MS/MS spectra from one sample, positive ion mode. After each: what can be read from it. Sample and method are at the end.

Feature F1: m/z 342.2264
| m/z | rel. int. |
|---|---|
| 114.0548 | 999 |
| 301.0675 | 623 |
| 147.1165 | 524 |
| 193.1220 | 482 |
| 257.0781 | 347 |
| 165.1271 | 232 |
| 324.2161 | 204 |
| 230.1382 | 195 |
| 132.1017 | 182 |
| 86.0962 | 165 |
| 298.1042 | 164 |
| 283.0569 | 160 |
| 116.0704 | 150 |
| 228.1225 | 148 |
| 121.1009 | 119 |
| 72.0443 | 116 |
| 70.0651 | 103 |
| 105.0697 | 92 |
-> Likely formula C18H31NO5 ([M+H]+, ion C18H32NO5+). Likely class: Carboxylic acids and derivatives. Eluted at 210 s.
Annotated peaks: 70.0651 C4H8N+; 72.0443 C3H6NO+; 86.0962 C5H12N+; 105.0697 C8H9+; 114.0548 C5H8NO2+; 116.0704 C5H10NO2+; 121.1009 C9H13+; 132.1017 C6H14NO2+; 147.1165 C11H15+ (C7H17NO5 lost); 165.1271 C11H17O+ (C7H15NO4 lost); 193.1220 C12H17O2+ (C6H15NO3 lost); 228.1225 C11H18NO4+ (C7H14O lost); 230.1382 C11H20NO4+ (C7H12O lost); 324.2161 C18H30NO4+ (H2O lost)

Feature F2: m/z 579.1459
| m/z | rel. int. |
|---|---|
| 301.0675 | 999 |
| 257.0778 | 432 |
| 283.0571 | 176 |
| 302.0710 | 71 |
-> Ion formula C28H28NaO12+; adduct and structure open. Eluted at 211 s.
Annotated peaks: 257.0778 C13H14NaO4+; 283.0571 C14H12NaO5+; 301.0675 C14H14NaO6+

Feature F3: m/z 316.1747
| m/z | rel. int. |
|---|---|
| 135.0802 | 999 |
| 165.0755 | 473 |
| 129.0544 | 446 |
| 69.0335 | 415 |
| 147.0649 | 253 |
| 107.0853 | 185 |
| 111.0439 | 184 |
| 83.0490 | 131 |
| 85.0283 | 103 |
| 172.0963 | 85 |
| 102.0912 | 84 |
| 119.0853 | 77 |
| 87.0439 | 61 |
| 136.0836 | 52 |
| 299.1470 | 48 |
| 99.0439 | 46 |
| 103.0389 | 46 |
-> Ion formula C15H26NO6+; adduct and structure open. Eluted at 200 s.
Annotated peaks: 69.0335 C4H5O+; 83.0490 C5H7O+; 85.0283 C4H5O2+; 87.0439 C4H7O2+; 99.0439 C5H7O2+; 103.0389 C4H7O3+; 107.0853 C8H11+; 111.0439 C6H7O2+; 119.0853 C9H11+ (C6H15NO6 lost); 129.0544 C6H9O3+ (C9H17NO3 lost); 135.0802 C9H11O+ (C6H15NO5 lost); 147.0649 C6H11O4+ (C9H15NO2 lost); 165.0755 C6H13O5+ (C9H13NO lost); 172.0963 C8H14NO3+ (C7H12O3 lost)

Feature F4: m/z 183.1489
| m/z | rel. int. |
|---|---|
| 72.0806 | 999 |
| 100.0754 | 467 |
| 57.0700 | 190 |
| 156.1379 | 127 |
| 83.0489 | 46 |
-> Ion formula C10H19N2O+; adduct and structure open. Eluted at 213 s.
Annotated peaks: 57.0700 C4H9+ (C6H10N2O lost); 72.0806 C4H10N+ (C6H9NO lost); 83.0489 C5H7O+ (C5H12N2 lost); 100.0754 C5H10NO+ (C5H9N lost); 156.1379 C9H18NO+ (HCN lost)

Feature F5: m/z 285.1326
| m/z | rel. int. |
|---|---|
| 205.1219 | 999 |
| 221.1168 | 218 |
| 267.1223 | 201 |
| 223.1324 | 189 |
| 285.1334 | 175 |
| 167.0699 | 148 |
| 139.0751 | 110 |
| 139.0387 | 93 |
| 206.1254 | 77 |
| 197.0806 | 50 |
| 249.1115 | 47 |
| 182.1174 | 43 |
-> Likely formula C14H20O6 ([M+H]+, ion C14H21O6+). Eluted at 206 s.
Structure candidates for C14H20O6 [M+H]+, most likely first: COc1cc(C(C)CC(C)(O)CC(=O)O)oc(=O)c1C: 0.43; other: 0.57
Annotated peaks: 139.0387 C7H7O3+ (C7H14O3 lost); 139.0751 C8H11O2+ (C6H10O4 lost); 167.0699 C9H11O3+ (C5H10O3 lost); 197.0806 C10H13O4+ (C4H8O2 lost); 205.1219 C13H17O2+ (CH4O4 lost); 221.1168 C13H17O3+ (CH2O2 + H2O lost); 223.1324 C13H19O3+ (CH2O3 lost); 249.1115 C14H17O4+ (2 H2O lost); 267.1223 C14H19O5+ (H2O lost); 285.1334 precursor

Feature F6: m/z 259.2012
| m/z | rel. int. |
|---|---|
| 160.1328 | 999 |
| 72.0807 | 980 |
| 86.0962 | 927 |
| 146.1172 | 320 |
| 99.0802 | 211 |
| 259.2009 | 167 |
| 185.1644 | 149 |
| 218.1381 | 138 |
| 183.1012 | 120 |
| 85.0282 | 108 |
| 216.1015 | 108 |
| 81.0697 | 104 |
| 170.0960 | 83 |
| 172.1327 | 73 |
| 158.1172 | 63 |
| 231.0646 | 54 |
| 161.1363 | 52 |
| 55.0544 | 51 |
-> Likely formula C13H26N2O3 ([M+H]+, ion C13H27N2O3+). Likely class: Carboxylic acids and derivatives. Eluted at 207 s.
Structure candidates for C13H26N2O3 [M+H]+, most likely first: CCOC(=O)C(NC(=O)C(N)C(C)C)C(C)CC (in silico): 0.13; other: 0.87
Annotated peaks: 55.0544 C4H7+; 72.0807 C4H10N+ (C9H17NO3 lost); 81.0697 C6H9+ (C7H18N2O3 lost); 85.0282 C4H5O2+ (C9H22N2O lost); 86.0962 C5H12N+ (C8H15NO3 lost); 99.0802 C6H11O+ (C7H16N2O2 lost); 146.1172 C7H16NO2+ (C6H11NO lost); 158.1172 C8H16NO2+ (C5H11NO lost); 160.1328 C8H18NO2+ (C5H9NO lost); 172.1327 C9H18NO2+ (C4H9NO lost); 185.1644 C10H21N2O+ (C3H6O2 lost); 259.2009 precursor

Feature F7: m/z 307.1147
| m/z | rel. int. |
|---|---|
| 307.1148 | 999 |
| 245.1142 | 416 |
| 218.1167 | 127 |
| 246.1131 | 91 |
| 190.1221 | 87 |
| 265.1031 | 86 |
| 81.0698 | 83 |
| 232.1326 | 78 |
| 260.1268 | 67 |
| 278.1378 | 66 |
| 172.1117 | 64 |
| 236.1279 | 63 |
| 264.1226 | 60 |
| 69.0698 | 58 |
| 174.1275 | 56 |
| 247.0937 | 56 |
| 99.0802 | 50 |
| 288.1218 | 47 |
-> Ion formula C14H20NaO6+; adduct and structure open. Eluted at 207 s.
Annotated peaks: 69.0698 C5H9+; 81.0698 C6H9+; 99.0802 C6H11O+; 245.1142 C13H18NaO3+ (CH2O3 lost); 247.0937 C12H16NaO4+ (C2H4O2 lost); 265.1031 C12H18NaO5+ (C2H2O lost); 307.1148 precursor

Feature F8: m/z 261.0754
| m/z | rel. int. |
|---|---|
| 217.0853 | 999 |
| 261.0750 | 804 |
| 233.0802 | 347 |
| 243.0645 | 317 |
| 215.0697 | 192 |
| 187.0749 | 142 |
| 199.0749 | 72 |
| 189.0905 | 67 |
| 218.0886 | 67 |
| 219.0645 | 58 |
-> Ion formula C14H13O5+; adduct and structure open. Eluted at 209 s.
Annotated peaks: 187.0749 C12H11O2+ (C2H2O3 lost); 189.0905 C12H13O2+ (C2O3 lost); 199.0749 C13H11O2+ (CH2O3 lost); 215.0697 C13H11O3+ (CH2O2 lost); 217.0853 C13H13O3+ (CO2 lost); 219.0645 C12H11O4+ (C2H2O lost); 233.0802 C13H13O4+ (CO lost); 243.0645 C14H11O4+ (H2O lost); 261.0750 precursor

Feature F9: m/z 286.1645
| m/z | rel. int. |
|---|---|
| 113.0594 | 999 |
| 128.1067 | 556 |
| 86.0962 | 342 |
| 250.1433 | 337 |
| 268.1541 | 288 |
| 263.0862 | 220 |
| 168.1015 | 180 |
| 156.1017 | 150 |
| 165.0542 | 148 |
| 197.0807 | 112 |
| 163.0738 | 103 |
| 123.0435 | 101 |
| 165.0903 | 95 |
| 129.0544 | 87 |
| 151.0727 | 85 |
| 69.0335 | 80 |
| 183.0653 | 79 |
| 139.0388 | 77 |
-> Likely formula C14H23NO5 ([M+H]+, ion C14H24NO5+). Eluted at 200 s.
Annotated peaks: 69.0335 C4H5O+; 86.0962 C5H12N+; 113.0594 C6H9O2+ (C8H15NO3 lost); 123.0435 C7H7O2+ (C7H17NO3 lost); 128.1067 C7H14NO+ (C7H10O4 lost); 129.0544 C6H9O3+ (C8H15NO2 lost); 139.0388 C7H7O3+ (C7H17NO2 lost); 156.1017 C8H14NO2+ (C6H10O3 lost); 165.0903 C10H13O2+ (C4H11NO3 lost); 168.1015 C9H14NO2+ (C5H10O3 lost); 183.0653 C9H11O4+ (C5H13NO lost); 197.0807 C10H13O4+ (C4H11NO lost); 250.1433 C14H20NO3+ (2 H2O lost); 268.1541 C14H22NO4+ (H2O lost)

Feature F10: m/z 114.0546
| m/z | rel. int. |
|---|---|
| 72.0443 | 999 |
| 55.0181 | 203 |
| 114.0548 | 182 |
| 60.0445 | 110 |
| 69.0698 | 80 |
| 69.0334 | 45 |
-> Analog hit: 5,6-Dihydrouracil | O=C1CCNC(=O)N1 | [M+H]+ | delta -0.9952 | +CH -N. Ion C5H8NO2+, neutral C5H7NO2. The link is tentative. Eluted at 203 s.
Annotated peaks: 55.0181 C3H3O+ (C2H5NO lost); 60.0445 C2H6NO+ (C3H2O lost); 69.0334 C4H5O+ (CH3NO lost); 72.0443 C3H6NO+ (C2H2O lost); 114.0548 precursor

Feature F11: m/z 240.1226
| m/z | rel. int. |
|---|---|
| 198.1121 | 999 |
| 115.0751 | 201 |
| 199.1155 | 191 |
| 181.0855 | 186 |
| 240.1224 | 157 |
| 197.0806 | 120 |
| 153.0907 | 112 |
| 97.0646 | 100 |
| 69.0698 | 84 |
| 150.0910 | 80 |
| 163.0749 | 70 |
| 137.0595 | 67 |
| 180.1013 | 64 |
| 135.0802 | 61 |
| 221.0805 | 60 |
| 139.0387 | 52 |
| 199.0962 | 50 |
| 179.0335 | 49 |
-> Likely formula C12H17NO4 ([M+H]+, ion C12H18NO4+). Eluted at 207 s.
Annotated peaks: 69.0698 C5H9+ (C7H9NO4 lost); 97.0646 C6H9O+ (C6H9NO3 lost); 115.0751 C6H11O2+ (C6H7NO2 lost); 135.0802 C9H11O+ (C3H7NO3 lost); 137.0595 C8H9O2+ (C4H9NO2 lost); 139.0387 C7H7O3+ (C5H11NO lost); 150.0910 C9H12NO+ (C3H6O3 lost); 153.0907 C9H13O2+ (C3H5NO2 lost); 163.0749 C10H11O2+ (C2H7NO2 lost); 180.1013 C10H14NO2+ (C2H4O2 lost); 181.0855 C10H13O3+ (C2H5NO lost); 197.0806 C10H13O4+ (C2H5N lost); 198.1121 C10H16NO3+ (C2H2O lost); 199.0962 C10H15O4+ (C2H3N lost); 240.1224 precursor

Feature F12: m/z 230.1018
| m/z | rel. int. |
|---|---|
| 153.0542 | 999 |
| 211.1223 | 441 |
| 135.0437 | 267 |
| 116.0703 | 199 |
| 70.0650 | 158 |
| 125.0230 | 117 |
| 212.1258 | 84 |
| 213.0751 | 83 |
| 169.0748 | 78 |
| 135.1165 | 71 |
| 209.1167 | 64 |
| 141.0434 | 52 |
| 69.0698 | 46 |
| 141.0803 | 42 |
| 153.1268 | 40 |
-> Likely formula C10H12O5 ([M+NH4]+, ion C10H16NO5+). Eluted at 215 s.
Annotated peaks: 69.0698 C5H9+ (C5H7NO5 lost); 125.0230 C6H5O3+ (C4H11NO2 lost); 135.0437 C8H7O2+ (C2H9NO3 lost); 153.0542 C8H9O3+ (C2H7NO2 lost); 213.0751 C10H13O5+ (NH3 lost)

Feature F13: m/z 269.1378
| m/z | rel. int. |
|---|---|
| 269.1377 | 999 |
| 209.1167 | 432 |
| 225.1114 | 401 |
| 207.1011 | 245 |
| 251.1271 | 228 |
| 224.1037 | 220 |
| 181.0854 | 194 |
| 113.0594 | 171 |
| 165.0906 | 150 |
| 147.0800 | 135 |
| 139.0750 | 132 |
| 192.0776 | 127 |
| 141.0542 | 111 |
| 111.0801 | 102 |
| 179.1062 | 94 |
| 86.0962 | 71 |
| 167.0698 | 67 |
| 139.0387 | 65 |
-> The ion is best explained as C14H21O5+. Eluted at 215 s.
Annotated peaks: 111.0801 C7H11O+ (C7H10O4 lost); 113.0594 C6H9O2+ (C8H12O3 lost); 139.0387 C7H7O3+ (C7H14O2 lost); 139.0750 C8H11O2+ (C6H10O3 lost); 141.0542 C7H9O3+ (C7H12O2 lost); 147.0800 C10H11O+ (C4H10O4 lost); 165.0906 C10H13O2+ (C4H8O3 lost); 167.0698 C9H11O3+ (C5H10O2 lost); 179.1062 C11H15O2+ (C3H6O3 lost); 181.0854 C10H13O3+ (C4H8O2 lost); 192.0776 C11H12O3+•; 207.1011 C12H15O3+ (C2H6O2 lost); 209.1167 C12H17O3+ (C2H4O2 lost); 224.1037 C12H16O4+•; 225.1114 C12H17O4+ (C2H4O lost); 251.1271 C14H19O4+ (H2O lost); 269.1377 precursor

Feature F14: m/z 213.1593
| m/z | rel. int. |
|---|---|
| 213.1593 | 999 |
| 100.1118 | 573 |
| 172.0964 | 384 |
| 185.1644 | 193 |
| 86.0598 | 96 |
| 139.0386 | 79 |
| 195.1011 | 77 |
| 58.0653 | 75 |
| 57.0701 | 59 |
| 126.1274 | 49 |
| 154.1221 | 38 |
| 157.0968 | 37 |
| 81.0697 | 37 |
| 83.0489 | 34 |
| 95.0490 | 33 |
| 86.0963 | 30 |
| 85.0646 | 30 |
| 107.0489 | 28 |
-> Likely formula C11H20N2O2 ([M+H]+, ion C11H21N2O2+). Likely class: Carboxylic acids and derivatives. Eluted at 205 s.
Annotated peaks: 57.0701 C4H9+ (C7H12N2O2 lost); 58.0653 C3H8N+ (C8H13NO2 lost); 81.0697 C6H9+ (C5H12N2O2 lost); 83.0489 C5H7O+ (C6H14N2O lost); 85.0646 C5H9O+ (C6H12N2O lost); 86.0598 C4H8NO+ (C7H13NO lost); 86.0963 C5H12N+ (C6H9NO2 lost); 95.0490 C6H7O+ (C5H14N2O lost); 100.1118 C6H14N+ (C5H7NO2 lost); 107.0489 C7H7O+ (C4H14N2O lost); 126.1274 C8H16N+ (C3H5NO2 lost); 154.1221 C9H16NO+ (C2H5NO lost); 157.0968 C7H13N2O2+ (C4H8 lost); 185.1644 C10H21N2O+ (CO lost); 213.1593 precursor

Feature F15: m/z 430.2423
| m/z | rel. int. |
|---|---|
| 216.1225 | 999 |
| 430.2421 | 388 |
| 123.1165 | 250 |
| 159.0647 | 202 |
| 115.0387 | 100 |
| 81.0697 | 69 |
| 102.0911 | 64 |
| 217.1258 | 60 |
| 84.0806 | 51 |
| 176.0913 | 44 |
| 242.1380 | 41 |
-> Ion formula C21H36NO8+; adduct and structure open. Likely class: Carboxylic acids and derivatives. Eluted at 203 s.
Annotated peaks: 81.0697 C6H9+; 84.0806 C5H10N+; 102.0911 C5H12NO+; 115.0387 C5H7O3+; 123.1165 C9H15+; 159.0647 C7H11O4+; 176.0913 C7H14NO4+; 216.1225 C10H18NO4+; 242.1380 C12H20NO4+ (C9H16O4 lost); 430.2421 precursor

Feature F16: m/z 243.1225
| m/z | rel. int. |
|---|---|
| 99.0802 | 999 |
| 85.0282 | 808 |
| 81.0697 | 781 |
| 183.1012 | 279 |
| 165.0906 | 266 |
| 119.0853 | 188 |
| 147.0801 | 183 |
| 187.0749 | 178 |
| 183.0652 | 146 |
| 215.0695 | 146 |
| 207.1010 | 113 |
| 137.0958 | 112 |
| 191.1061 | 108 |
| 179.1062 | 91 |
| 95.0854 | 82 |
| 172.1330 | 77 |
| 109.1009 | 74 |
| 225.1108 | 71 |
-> Ion formula C12H19O5+; adduct and structure open. Eluted at 208 s.
Annotated peaks: 81.0697 C6H9+ (C6H10O5 lost); 85.0282 C4H5O2+ (C8H14O3 lost); 95.0854 C7H11+ (C5H8O5 lost); 99.0802 C6H11O+ (C6H8O4 lost); 109.1009 C8H13+ (C4H6O5 lost); 119.0853 C9H11+ (C3H8O5 lost); 137.0958 C9H13O+ (C3H6O4 lost); 147.0801 C10H11O+ (C2H8O4 lost); 165.0906 C10H13O2+ (C2H6O3 lost); 179.1062 C11H15O2+ (CH2O2 + H2O lost); 183.0652 C9H11O4+ (C3H8O lost); 183.1012 C10H15O3+ (C2H4O2 lost); 207.1010 C12H15O3+ (2 H2O lost); 225.1108 C12H17O4+ (H2O lost)

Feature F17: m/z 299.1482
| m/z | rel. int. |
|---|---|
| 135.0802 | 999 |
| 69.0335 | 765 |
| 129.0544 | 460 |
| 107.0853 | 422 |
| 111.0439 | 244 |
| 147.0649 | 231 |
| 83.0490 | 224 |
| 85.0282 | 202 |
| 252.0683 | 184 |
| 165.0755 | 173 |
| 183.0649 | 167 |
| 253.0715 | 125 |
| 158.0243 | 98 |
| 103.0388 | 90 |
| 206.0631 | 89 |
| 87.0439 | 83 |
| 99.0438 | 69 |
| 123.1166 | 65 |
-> Likely formula C15H22O6 ([M+H]+, ion C15H23O6+). Eluted at 201 s.
Structure candidates for C15H22O6 [M+H]+, most likely first: Cc1ccc(C2OCC(O)C(C(O)C(O)CO)O2)cc1C: 0.14; Cc1ccc(C2OC(CO)C(O)C(C(O)CO)O2)cc1C: 0.11; Cc1ccc(C2OCC(O)C(C(O)C(O)CO)O2)c(C)c1: 0.05; other: 0.70
Annotated peaks: 69.0335 C4H5O+; 83.0490 C5H7O+; 85.0282 C4H5O2+; 87.0439 C4H7O2+; 99.0438 C5H7O2+; 103.0388 C4H7O3+ (C11H16O3 lost); 107.0853 C8H11+ (C7H12O6 lost); 111.0439 C6H7O2+ (C9H16O4 lost); 123.1166 C9H15+ (C6H8O6 lost); 129.0544 C6H9O3+ (C9H14O3 lost); 135.0802 C9H11O+ (C6H12O5 lost); 147.0649 C6H11O4+ (C9H12O2 lost); 165.0755 C6H13O5+ (C9H10O lost); 183.0649 C9H11O4+ (C6H12O2 lost)

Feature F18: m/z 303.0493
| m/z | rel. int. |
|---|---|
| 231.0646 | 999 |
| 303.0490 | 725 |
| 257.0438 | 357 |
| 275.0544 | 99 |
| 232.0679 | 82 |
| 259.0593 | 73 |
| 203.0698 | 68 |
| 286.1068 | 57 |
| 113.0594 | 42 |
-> Ion formula C15H11O7+; adduct and structure open. Eluted at 212 s.
Annotated peaks: 203.0698 C12H11O3+ (C3O4 lost); 231.0646 C13H11O4+ (C2O3 lost); 257.0438 C14H9O5+ (CH2O2 lost); 259.0593 C14H11O5+ (CO2 lost); 275.0544 C14H11O6+ (CO lost); 303.0490 precursor

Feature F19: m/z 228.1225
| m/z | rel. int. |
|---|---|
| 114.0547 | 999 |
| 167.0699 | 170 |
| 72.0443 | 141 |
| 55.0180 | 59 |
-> Ion formula C11H18NO4+; adduct and structure open. Eluted at 204 s.
Annotated peaks: 55.0180 C3H3O+ (C8H15NO3 lost); 72.0443 C3H6NO+ (C8H12O3 lost); 114.0547 C5H8NO2+ (C6H10O2 lost); 167.0699 C9H11O3+ (C2H7NO lost)

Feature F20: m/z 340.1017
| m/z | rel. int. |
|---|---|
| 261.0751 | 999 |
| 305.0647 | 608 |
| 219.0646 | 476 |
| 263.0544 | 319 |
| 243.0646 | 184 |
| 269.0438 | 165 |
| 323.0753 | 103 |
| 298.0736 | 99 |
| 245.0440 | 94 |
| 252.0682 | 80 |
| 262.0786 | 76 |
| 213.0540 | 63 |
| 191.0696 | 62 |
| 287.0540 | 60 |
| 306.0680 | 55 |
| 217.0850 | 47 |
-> Ion formula C15H18NO8+; adduct and structure open. Eluted at 214 s.
Annotated peaks: 191.0696 C11H11O3+ (C4H7NO5 lost); 213.0540 C13H9O3+ (C2H9NO5 lost); 217.0850 C13H13O3+ (C2H5NO5 lost); 219.0646 C12H11O4+ (C3H7NO4 lost); 243.0646 C14H11O4+ (CH7NO4 lost); 245.0440 C13H9O5+ (C2H9NO3 lost); 261.0751 C14H13O5+ (CH5NO3 lost); 263.0544 C13H11O6+ (C2H7NO2 lost); 269.0438 C15H9O5+ (H9NO3 lost); 287.0540 C15H11O6+ (2 H2O + NH3 lost); 305.0647 C15H13O7+ (H2O + NH3 lost); 323.0753 C15H15O8+ (NH3 lost)

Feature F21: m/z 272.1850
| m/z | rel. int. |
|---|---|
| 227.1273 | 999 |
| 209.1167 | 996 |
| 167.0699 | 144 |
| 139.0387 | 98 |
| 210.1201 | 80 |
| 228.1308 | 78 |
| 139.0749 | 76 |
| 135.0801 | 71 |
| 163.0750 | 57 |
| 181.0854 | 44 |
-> Likely formula C14H22O4 ([M+NH4]+, ion C14H26NO4+). Eluted at 214 s.
Annotated peaks: 135.0801 C9H11O+ (C5H15NO3 lost); 139.0387 C7H7O3+ (C7H19NO lost); 139.0749 C8H11O2+ (C6H15NO2 lost); 209.1167 C12H17O3+ (C2H9NO lost); 227.1273 C12H19O4+ (C2H7N lost)

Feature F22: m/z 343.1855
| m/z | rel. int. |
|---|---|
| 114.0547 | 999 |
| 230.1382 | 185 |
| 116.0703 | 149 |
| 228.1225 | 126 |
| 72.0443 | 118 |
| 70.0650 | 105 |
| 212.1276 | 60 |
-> Likely formula C16H26N2O6 ([M+H]+, ion C16H27N2O6+). Eluted at 213 s.
Annotated peaks: 70.0650 C4H8N+; 72.0443 C3H6NO+; 114.0547 C5H8NO2+; 116.0703 C5H10NO2+; 212.1276 C11H18NO3+ (C5H9NO3 lost); 228.1225 C11H18NO4+ (C5H9NO2 lost); 230.1382 C11H20NO4+ (C5H7NO2 lost)

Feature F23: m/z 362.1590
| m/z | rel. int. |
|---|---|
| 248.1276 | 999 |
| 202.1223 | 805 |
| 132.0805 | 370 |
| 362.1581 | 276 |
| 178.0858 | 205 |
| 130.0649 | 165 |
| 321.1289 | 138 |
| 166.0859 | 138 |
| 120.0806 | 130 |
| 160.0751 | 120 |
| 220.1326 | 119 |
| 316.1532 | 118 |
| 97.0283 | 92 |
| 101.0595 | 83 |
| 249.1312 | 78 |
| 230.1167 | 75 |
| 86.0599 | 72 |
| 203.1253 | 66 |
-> Likely formula C19H23NO6 ([M+H]+, ion C19H24NO6+). Eluted at 205 s.
Annotated peaks: 86.0599 C4H8NO+; 97.0283 C5H5O2+; 101.0595 C5H9O2+; 120.0806 C8H10N+; 130.0649 C9H8N+; 132.0805 C9H10N+; 160.0751 C10H10NO+; 166.0859 C9H12NO2+ (C10H12O4 lost); 178.0858 C10H12NO2+ (C9H12O4 lost); 202.1223 C13H16NO+ (C6H8O5 lost); 220.1326 C13H18NO2+ (C6H6O4 lost); 230.1167 C14H16NO2+ (C5H8O4 lost); 248.1276 C14H18NO3+ (C5H6O3 lost); 316.1532 C18H22NO4+ (CH2O2 lost); 362.1581 precursor

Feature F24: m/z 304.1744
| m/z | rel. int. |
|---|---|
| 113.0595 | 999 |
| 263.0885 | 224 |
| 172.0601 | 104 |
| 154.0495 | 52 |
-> Ion formula C14H26NO6+; adduct and structure open. Likely class: Carboxylic acids and derivatives. Eluted at 205 s.
Structure candidates for C14H22O6 [M+NH4]+, most likely first: C=C(C)C(=O)OCCOCCOCCOC(=O)C(=C)C: 0.30; other: 0.70
Annotated peaks: 113.0595 C6H9O2+ (C8H17NO4 lost); 154.0495 C7H8NO3+ (C7H18O3 lost); 172.0601 C7H10NO4+ (C7H16O2 lost)

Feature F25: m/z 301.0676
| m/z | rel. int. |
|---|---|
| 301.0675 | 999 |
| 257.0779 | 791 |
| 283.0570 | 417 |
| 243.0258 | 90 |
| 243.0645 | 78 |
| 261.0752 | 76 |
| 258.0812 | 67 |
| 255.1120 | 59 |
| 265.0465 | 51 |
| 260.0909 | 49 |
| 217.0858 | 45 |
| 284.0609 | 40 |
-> Likely formula C14H14O6 ([M+Na]+, ion C14H14NaO6+). Eluted at 209 s.
Structure candidates for C14H14O6 [M+Na]+, most likely first: Alternarienonic acid, COc1cc(O)c(C(=O)O)c(C2=C(C)CC(O)C2=O)c1: 0.11; COc1cc(O)c2c(c1)C(C(=O)O)=C(C)CC(O)C2=O: 0.03; other: 0.86
Annotated peaks: 217.0858 C13H13O3+ (CHNaO3 lost); 243.0258 C11H8NaO5+ (C3H6O lost); 243.0645 C14H11O4+ (H3NaO2 lost); 257.0779 C13H14NaO4+ (CO2 lost); 261.0752 C14H13O5+ (HNaO lost); 283.0570 C14H12NaO5+ (H2O lost); 301.0675 precursor

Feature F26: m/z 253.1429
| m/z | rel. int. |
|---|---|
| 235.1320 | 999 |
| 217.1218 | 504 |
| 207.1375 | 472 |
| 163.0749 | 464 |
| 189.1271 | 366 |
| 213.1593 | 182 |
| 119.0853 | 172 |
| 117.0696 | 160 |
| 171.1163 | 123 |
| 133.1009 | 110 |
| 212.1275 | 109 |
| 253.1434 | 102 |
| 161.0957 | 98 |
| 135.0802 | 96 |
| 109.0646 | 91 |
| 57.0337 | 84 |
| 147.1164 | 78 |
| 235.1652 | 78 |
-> Level 3: related to the [M+H]+ ion of 9a-hydroxy-3,4a,5-trimethyl-5,6,7,8,8a,9-hexahydro-4H-benzo[f][1]benzofuran-2-one, CC1=C2CC3(C)C(C)CCCC3CC2(O)OC1=O, with +O -CH2 (+1.9793 Da). Formula C14H20O4, [M+H]+. Treat the relationship as a lead only. Eluted at 209 s.
Annotated peaks: 109.0646 C7H9O+ (C7H12O3 lost); 117.0696 C9H9+ (C5H12O4 lost); 119.0853 C9H11+ (C5H10O4 lost); 133.1009 C10H13+ (C4H8O4 lost); 135.0802 C9H11O+ (C5H10O3 lost); 147.1164 C11H15+ (C3H6O4 lost); 161.0957 C11H13O+ (C3H8O3 lost); 163.0749 C10H11O2+ (C4H10O2 lost); 189.1271 C13H17O+ (CH2O2 + H2O lost); 207.1375 C13H19O2+ (CH2O2 lost); 217.1218 C14H17O2+ (2 H2O lost); 235.1320 C14H19O3+ (H2O lost); 253.1434 precursor

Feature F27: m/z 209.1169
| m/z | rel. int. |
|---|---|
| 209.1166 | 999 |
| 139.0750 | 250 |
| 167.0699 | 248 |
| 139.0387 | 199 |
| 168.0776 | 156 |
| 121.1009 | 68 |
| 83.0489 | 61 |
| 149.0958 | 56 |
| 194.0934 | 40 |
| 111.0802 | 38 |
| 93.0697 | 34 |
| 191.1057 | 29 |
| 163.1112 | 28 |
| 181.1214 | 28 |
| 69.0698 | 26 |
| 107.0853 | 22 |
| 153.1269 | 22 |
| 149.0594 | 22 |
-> Ion formula C12H17O3+; adduct and structure open. Likely class: Pyrans. Eluted at 215 s.
Annotated peaks: 69.0698 C5H9+ (C7H8O3 lost); 83.0489 C5H7O+ (C7H10O2 lost); 93.0697 C7H9+ (C5H8O3 lost); 107.0853 C8H11+ (C4H6O3 lost); 111.0802 C7H11O+ (C5H6O2 lost); 121.1009 C9H13+ (C3H4O3 lost); 139.0387 C7H7O3+ (C5H10 lost); 139.0750 C8H11O2+ (C4H6O lost); 149.0594 C9H9O2+ (C3H8O lost); 149.0958 C10H13O+ (C2H4O2 lost); 153.1269 C10H17O+ (C2O2 lost); 163.1112 C11H15O+ (CH2O2 lost); 167.0699 C9H11O3+ (C3H6 lost); 168.0776 C9H12O3+•; 181.1214 C11H17O2+ (CO lost); 191.1057 C12H15O2+ (H2O lost); 194.0934 C11H14O3+•; 209.1166 precursor

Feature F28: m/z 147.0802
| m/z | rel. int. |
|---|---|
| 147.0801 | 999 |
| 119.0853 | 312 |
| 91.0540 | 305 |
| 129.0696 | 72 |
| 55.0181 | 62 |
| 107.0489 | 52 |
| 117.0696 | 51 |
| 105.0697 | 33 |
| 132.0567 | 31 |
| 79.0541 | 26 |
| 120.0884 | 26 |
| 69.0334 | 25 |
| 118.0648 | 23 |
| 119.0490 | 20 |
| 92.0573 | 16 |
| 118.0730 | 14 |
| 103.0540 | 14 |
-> Ion formula C10H11O+; adduct and structure open. Eluted at 201 s.
Annotated peaks: 55.0181 C3H3O+ (C7H8 lost); 69.0334 C4H5O+ (C6H6 lost); 79.0541 C6H7+ (C4H4O lost); 91.0540 C7H7+ (C3H4O lost); 103.0540 C8H7+ (C2H4O lost); 105.0697 C8H9+ (C2H2O lost); 107.0489 C7H7O+ (C3H4 lost); 117.0696 C9H9+ (CH2O lost); 119.0490 C8H7O+ (C2H4 lost); 119.0853 C9H11+ (CO lost); 129.0696 C10H9+ (H2O lost); 132.0567 C9H8O+•; 147.0801 precursor

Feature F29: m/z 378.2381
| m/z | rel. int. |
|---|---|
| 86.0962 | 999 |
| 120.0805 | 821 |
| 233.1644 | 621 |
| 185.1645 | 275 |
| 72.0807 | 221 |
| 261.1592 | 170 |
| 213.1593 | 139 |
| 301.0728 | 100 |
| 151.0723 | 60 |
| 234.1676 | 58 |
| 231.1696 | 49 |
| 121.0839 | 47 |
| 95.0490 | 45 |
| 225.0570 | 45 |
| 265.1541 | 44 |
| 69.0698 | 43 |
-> Likely formula C20H31N3O4 ([M+H]+, ion C20H32N3O4+). Eluted at 203 s.
Structure candidates for C20H31N3O4 [M+H]+, most likely first: Ile-Phe-Val, CCC(C)C(N)C(=O)NC(Cc1ccccc1)C(=O)NC(C(=O)O)C(C)C: 0.23; Leu-Phe-Val, CC(C)CC(N)C(=O)NC(Cc1ccccc1)C(=O)NC(C(=O)O)C(C)C: 0.05; Leu-Val-Phe, CC(C)CC(N)C(=O)NC(C(=O)NC(Cc1ccccc1)C(=O)O)C(C)C: 0.04; other: 0.68
Annotated peaks: 69.0698 C5H9+; 72.0807 C4H10N+; 86.0962 C5H12N+; 95.0490 C6H7O+; 120.0805 C8H10N+; 185.1645 C10H21N2O+ (C10H11NO3 lost); 213.1593 C11H21N2O2+ (C9H11NO2 lost); 231.1696 C11H23N2O3+ (C9H9NO lost); 233.1644 C14H21N2O+ (C6H11NO3 lost); 261.1592 C15H21N2O2+ (C5H11NO2 lost); 265.1541 C14H21N2O3+ (C6H11NO lost)

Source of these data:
Source: Alternaria
Mass spectrometer: Q Exactive
Study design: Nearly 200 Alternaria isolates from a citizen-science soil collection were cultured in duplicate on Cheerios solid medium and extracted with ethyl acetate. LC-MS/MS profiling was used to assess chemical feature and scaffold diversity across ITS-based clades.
Time: 3 weeks
Material: fungal culture extract
Extract: ethyl acetate
Method: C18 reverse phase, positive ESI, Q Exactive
Title: Chemical and Genetic Fungal Diversity
Accession: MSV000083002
